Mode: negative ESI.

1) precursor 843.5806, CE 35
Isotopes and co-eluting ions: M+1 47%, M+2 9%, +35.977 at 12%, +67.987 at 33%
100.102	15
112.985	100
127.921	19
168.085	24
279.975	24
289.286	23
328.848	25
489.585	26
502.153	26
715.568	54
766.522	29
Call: Composition C43H85N2NaO10P-; not identified further. This ion alone may not settle the call. Eluted at 7.5 min.
Fragment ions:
- 112.985 C2H2NaO4-

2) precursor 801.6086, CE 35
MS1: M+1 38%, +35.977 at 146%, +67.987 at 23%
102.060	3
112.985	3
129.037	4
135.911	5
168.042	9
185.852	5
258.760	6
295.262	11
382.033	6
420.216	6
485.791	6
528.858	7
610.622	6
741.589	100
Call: Lipid: SM 38:2;O2 (C43H85N2O6P, [M+HCOO]-). Eluted at 7.5 min.
Fragment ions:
- 168.042 C4H11NO4P-
- 295.262 C19H35O2-
- 610.622 C43H80N-
- 741.589 C42H82N2O6P-

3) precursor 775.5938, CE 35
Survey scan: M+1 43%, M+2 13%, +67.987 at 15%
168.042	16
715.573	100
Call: Lipid SM 36:1;O2 (C41H83N2O6P, [M+HCOO]-); chains and positions are not fixed. Eluted at 7.5 min.
Fragment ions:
- 168.042 C4H11NO4P-
- 715.573 C40H80N2O6P-

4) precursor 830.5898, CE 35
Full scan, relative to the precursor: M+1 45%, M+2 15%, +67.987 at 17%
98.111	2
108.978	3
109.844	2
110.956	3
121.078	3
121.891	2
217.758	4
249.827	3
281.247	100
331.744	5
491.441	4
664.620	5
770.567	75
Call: phosphatidylcholine; PC 18:1_18:1; C44H84NO8P; [M+HCOO]-. Chain lengths come from the fragments; sn-positions and double-bond positions are open. Eluted at 7.6 min.
Fragment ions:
- 281.247 C18H33O2-
- 770.567 C43H81NO8P-

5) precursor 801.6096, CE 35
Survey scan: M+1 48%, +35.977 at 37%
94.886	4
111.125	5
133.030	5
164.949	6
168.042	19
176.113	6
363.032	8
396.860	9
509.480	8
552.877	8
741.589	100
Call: SM 38:2;O2, C43H85N2O6P, [M+HCOO]-; sphingomyelin by its class-specific fragments. Eluted at 7.6 min.
Fragment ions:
- 133.030 C8H5O2-
- 168.042 C4H11NO4P-
- 741.589 C42H82N2O6P-

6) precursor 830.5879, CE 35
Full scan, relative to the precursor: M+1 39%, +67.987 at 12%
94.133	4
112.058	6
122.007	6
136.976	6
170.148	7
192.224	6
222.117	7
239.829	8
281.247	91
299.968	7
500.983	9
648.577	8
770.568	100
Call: PC 18:1_18:1, C44H84NO8P, [M+HCOO]-; phosphatidylcholine by its class-specific fragments. Eluted at 7.6 min.
Fragment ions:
- 281.247 C18H33O2-
- 770.568 C43H81NO8P-

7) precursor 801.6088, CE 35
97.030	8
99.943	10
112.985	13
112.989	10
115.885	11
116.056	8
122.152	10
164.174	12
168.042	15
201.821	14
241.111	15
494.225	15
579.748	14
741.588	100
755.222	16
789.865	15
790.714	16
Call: sphingomyelin; SM 38:2;O2; C43H85N2O6P; [M+HCOO]-. Only the total of carbons and double bonds is known. Eluted at 7.7 min.
Fragment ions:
- 97.030 C5H5O2-
- 168.042 C4H11NO4P-
- 741.588 C42H82N2O6P-

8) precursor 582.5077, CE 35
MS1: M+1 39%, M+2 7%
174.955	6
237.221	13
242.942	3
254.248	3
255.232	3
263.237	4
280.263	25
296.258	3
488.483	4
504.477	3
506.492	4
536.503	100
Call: Composition C35H68NO5-; not identified further. Likely class: Sphingolipids. Eluted at 7.7 min.
Fragment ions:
- 237.221 C16H29O-
- 263.237 C18H31O-
- 280.263 C18H34NO-
- 488.483 C33H62NO-
- 506.492 C33H64NO2-
- 536.503 C34H66NO3-

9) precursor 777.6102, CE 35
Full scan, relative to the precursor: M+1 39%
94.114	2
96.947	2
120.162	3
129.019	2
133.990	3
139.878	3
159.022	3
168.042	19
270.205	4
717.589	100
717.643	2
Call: Level 3: SM 36:0;O2 | C41H85N2O6P | [M+HCOO]-. Eluted at 7.7 min.
Fragment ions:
- 168.042 C4H11NO4P-
- 270.205 C15H28NO3-
- 717.589 C40H82N2O6P-

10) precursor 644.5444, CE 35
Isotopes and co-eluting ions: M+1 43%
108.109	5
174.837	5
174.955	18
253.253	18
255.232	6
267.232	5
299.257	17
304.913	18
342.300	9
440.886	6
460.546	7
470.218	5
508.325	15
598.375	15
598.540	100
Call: Composition C37H74NO7-; not identified further. Likely class: Sphingolipids. Eluted at 7.8 min.
Fragment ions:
- 253.253 C17H33O-
- 255.232 C16H31O2-
- 267.232 C17H31O2-
- 299.257 C18H35O3-
- 342.300 C20H40NO3-
- 598.540 C36H72NO5-

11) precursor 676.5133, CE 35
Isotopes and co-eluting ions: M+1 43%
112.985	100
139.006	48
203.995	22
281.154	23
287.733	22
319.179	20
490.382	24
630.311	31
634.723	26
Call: Composition C38H71NNaO7-; not identified further. This ion alone may not settle the call. Eluted at 7.8 min.
Fragment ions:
- 112.985 C2H2NaO4-
- 490.382 C28H53NNaO4-

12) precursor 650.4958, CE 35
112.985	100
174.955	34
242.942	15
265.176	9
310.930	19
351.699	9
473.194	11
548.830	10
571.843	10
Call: Composition C36H69NNaO7-; not identified further. This ion alone may not settle the call. Eluted at 7.8 min.
Fragment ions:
- 112.985 C2H2NaO4-
- 265.176 C14H26NaO3-

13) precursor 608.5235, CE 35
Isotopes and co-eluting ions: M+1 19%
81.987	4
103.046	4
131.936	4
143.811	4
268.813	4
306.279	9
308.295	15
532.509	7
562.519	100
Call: Composition C37H70NO5-; not identified further. Eluted at 7.9 min.
Fragment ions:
- 306.279 C20H36NO-
- 308.295 C20H38NO-
- 532.509 C35H66NO2-
- 562.519 C36H68NO3-

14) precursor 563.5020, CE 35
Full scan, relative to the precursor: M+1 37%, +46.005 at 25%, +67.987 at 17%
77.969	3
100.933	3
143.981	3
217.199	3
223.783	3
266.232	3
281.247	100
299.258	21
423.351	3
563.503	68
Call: Composition C36H67O4-; not identified further. Eluted at 7.9 min.
Fragment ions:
- 281.247 C18H33O2-
- 299.258 C18H35O3-
- 563.503 C36H67O4- (precursor)

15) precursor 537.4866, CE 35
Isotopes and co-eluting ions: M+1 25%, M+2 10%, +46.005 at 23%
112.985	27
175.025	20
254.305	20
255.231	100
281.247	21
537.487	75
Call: Composition C34H65O4-; not identified further. Likely class: Fatty Acyls. Eluted at 7.9 min.
Fragment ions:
- 255.231 C16H31O2-
- 281.247 C18H33O2-
- 537.487 C34H65O4- (precursor)

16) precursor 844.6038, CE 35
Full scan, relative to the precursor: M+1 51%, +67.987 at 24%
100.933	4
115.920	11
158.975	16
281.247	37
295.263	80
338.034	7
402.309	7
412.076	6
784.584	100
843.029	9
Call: Level 3: PC 18:1_19:1 | C45H86NO8P | [M+HCOO]-. Chain lengths come from the fragments; sn-positions and double-bond positions are open. Eluted at 8.0 min.
Fragment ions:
- 281.247 C18H33O2-
- 295.263 C19H35O2-
- 784.584 C44H83NO8P-

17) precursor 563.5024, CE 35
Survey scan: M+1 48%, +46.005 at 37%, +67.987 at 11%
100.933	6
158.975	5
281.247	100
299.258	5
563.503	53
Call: Composition C36H67O4-; not identified further. Eluted at 8.0 min.
Fragment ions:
- 281.247 C18H33O2-
- 299.258 C18H35O3-
- 563.503 C36H67O4- (precursor)

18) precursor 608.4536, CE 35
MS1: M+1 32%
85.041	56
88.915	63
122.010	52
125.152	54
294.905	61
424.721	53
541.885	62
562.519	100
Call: No confident match or formula. Eluted at 8.0 min.

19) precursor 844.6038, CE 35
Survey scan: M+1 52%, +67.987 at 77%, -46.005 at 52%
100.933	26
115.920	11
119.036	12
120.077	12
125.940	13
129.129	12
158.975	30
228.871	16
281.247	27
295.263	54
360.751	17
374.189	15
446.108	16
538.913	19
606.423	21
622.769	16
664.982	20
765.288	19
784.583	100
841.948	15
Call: Head-group and chain ions give phosphatidylcholine: PC 18:1_19:1, C45H86NO8P, [M+HCOO]-. Eluted at 8.1 min.
Fragment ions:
- 119.036 C4H7O4-
- 129.129 C8H17O-
- 281.247 C18H33O2-
- 295.263 C19H35O2-
- 784.583 C44H83NO8P-

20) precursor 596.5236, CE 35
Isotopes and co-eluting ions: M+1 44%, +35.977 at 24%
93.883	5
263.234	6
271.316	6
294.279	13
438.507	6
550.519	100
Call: Composition C36H70NO5-; not identified further. Eluted at 8.2 min.
Fragment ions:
- 263.234 C18H31O-
- 294.279 C19H36NO-
- 550.519 C35H68NO3-

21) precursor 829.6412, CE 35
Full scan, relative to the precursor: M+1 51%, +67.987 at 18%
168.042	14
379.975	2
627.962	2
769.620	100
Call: Fragments are those of a sphingomyelin. Mass fits SM 40:2;O2, C45H89N2O6P, as [M+HCOO]-. Eluted at 8.2 min.
Fragment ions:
- 168.042 C4H11NO4P-
- 769.620 C44H86N2O6P-

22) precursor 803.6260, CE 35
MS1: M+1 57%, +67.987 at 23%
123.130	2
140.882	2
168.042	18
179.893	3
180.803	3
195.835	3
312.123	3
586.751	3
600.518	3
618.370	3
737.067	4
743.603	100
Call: SM 38:1;O2, C43H87N2O6P, [M+HCOO]-; sphingomyelin by its class-specific fragments. Sum composition; the individual chains are not resolved. Eluted at 8.2 min.
Fragment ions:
- 168.042 C4H11NO4P-
- 743.603 C42H84N2O6P-

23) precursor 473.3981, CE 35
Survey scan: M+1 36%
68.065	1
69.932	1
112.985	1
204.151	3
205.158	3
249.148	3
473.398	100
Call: Ion C31H53O3-, likely [M-H]- of C31H54O3; structure open. Likely class: Benzene and substituted derivatives. Eluted at 8.3 min.
Chance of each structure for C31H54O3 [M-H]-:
- hexadecyl 3,5-ditert-butyl-4-hydroxybenzoate, CCCCCCCCCCCCCCCCOC(=O)c1cc(C(C)(C)C)c(O)c(C(C)(C)C)c1: 31%
- other: 69%
Fragment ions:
- 205.158 C14H21O-
- 249.148 C15H21O3-
- 473.398 C31H53O3- (precursor)

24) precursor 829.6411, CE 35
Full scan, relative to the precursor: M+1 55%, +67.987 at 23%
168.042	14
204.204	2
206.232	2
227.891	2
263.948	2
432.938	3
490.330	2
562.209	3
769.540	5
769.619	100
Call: Fragments are those of a sphingomyelin. Mass fits SM 40:2;O2, C45H89N2O6P, as [M+HCOO]-. Eluted at 8.3 min.
Fragment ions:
- 168.042 C4H11NO4P-
- 769.619 C44H86N2O6P-

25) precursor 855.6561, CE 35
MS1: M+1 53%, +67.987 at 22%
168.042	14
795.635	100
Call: Fragments are those of a sphingomyelin. Mass fits SM 42:3;O2, C47H91N2O6P, as [M+HCOO]-. Eluted at 8.3 min.
Fragment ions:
- 168.042 C4H11NO4P-
- 795.635 C46H88N2O6P-

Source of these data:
Species: Homo sapiens
MS platform: Obitrap ID-X Tribrid
This injection: decomposition stage: Skeletonised; method: HILIC, negative ESI, metabolomics; time: 834 days post-mortem; clinical group: deceased body donor; material: tibial bone
Project: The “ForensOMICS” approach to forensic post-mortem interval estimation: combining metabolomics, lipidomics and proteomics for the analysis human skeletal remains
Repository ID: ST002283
